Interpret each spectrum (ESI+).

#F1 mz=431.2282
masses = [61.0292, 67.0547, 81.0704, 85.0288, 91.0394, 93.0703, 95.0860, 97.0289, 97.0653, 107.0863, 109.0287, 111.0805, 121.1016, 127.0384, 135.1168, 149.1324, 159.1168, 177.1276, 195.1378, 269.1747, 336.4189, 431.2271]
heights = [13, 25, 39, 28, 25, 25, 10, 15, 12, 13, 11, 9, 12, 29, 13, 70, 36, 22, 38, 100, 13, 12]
ion = ["C2H5O2+", "C5H7+", "C6H9+", "C4H5O2+", "C3H7O3+", "C7H9+", "C7H11+", "C5H5O2+", "C6H9O+", "C8H11+", "C6H5O2+", "C7H11O+", "C9H13+", "C6H7O3+", "C10H15+", "C11H17+", "C12H15+", "C12H17O+", "C12H19O2+", "C15H25O4+", "", "precursor"]
Assignment: Ion formula C21H35O9+; adduct and structure open. (p = 0.95). Elutes at 330 s.

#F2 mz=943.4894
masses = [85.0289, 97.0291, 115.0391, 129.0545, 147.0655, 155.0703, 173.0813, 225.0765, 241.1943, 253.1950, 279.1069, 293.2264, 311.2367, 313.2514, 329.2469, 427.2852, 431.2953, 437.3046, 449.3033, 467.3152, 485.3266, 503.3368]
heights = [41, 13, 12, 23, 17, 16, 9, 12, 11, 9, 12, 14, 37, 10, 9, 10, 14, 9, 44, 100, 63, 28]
ion = ["C4H5O2+", "C5H5O2+", "C5H7O3+", "C6H9O3+", "C6H11O4+", "C8H11O3+", "C8H13O4+", "C11H13O5+", "C18H25+", "C19H25+", "C11H19O8+", "C22H29+", "C22H31O+", "C22H33O+", "C22H33O2+", "C27H39O4+", "C30H39O2+", "C29H41O3+", "C30H41O3+", "C30H43O4+", "C30H45O5+", "C30H47O6+"]
Assignment: Ion C47H75O19+, likely [M+H]+ of C47H74O19; structure open. Class: Steroids and steroid derivatives. (p = 0.92). Elutes at 335 s.

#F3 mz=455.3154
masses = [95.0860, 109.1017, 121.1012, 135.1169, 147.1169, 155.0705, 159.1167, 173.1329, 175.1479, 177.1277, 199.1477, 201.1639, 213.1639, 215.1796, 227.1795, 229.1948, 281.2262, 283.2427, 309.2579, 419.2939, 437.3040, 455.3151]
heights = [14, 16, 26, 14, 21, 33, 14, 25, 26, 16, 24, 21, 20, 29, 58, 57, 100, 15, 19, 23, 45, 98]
ion = ["C7H11+", "C8H13+", "C9H13+", "C10H15+", "C11H15+", "C8H11O3+", "C12H15+", "C13H17+", "C13H19+", "C12H17O+", "C15H19+", "C15H21+", "C16H21+", "C16H23+", "C17H23+", "C17H25+", "C21H29+", "C21H31+", "C23H33+", "C29H39O2+ loss of 2 H2O", "C29H41O3+ loss of H2O", "precursor"]
Assignment: Ion formula C29H43O4+; adduct and structure open. Class: Steroids and steroid derivatives. (p = 1.00). Elutes at 335 s.

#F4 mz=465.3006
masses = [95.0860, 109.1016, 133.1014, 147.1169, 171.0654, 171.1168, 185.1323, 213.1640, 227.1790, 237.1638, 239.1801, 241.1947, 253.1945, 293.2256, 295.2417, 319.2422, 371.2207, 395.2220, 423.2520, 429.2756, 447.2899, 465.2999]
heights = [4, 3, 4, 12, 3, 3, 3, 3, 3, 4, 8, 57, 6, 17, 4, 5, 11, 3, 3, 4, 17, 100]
ion = ["C7H11+", "C8H13+", "C10H13+", "C11H15+", "C8H11O4+", "C13H15+", "C14H17+", "C16H21+", "C17H23+", "C18H21+", "C18H23+", "C18H25+", "C19H25+", "C22H29+", "C22H31+", "C24H31+", "C23H31O4+ loss of C7H10", "C25H31O4+ loss of C5H10", "C27H35O4+ loss of C3H6", "", "C30H39O3+ loss of H2O", "precursor"]
Assignment: Ion formula probably C30H41O4+. (p = 0.86). Elutes at 328 s.

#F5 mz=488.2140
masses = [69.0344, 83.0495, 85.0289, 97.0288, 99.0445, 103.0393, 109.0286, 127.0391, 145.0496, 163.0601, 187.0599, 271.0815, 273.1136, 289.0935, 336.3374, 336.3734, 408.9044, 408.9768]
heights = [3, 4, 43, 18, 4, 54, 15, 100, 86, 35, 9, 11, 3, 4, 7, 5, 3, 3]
ion = ["C4H5O+", "C5H7O+", "C4H5O2+", "C5H5O2+", "C5H7O2+", "C4H7O3+", "C6H5O2+", "C6H7O3+", "C6H9O4+", "C6H11O5+", "", "C12H15O7+", "", "C12H17O8+", "", "", "", ""]
Assignment: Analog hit: 2-(hydroxymethyl)-6-[[3,4,5-trihydroxy-6-(4-prop-2-enylphenoxy)oxan-2-yl]methoxy]oxane-3,4,5-triol | C=CCc1ccc(OC2OC(COC3OC(CO)C(O)C(O)C3O)C(O)C(O)C2O)cc1 | [M+NH4]+ | delta +12.0000 | +C. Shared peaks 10, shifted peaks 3. Formula C22H30O11, [M+NH4]+. The link is tentative. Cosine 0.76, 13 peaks. Elutes at 326 s.

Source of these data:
Sample origin: Drimia
MS platform: Orbitrap Fusion
Sample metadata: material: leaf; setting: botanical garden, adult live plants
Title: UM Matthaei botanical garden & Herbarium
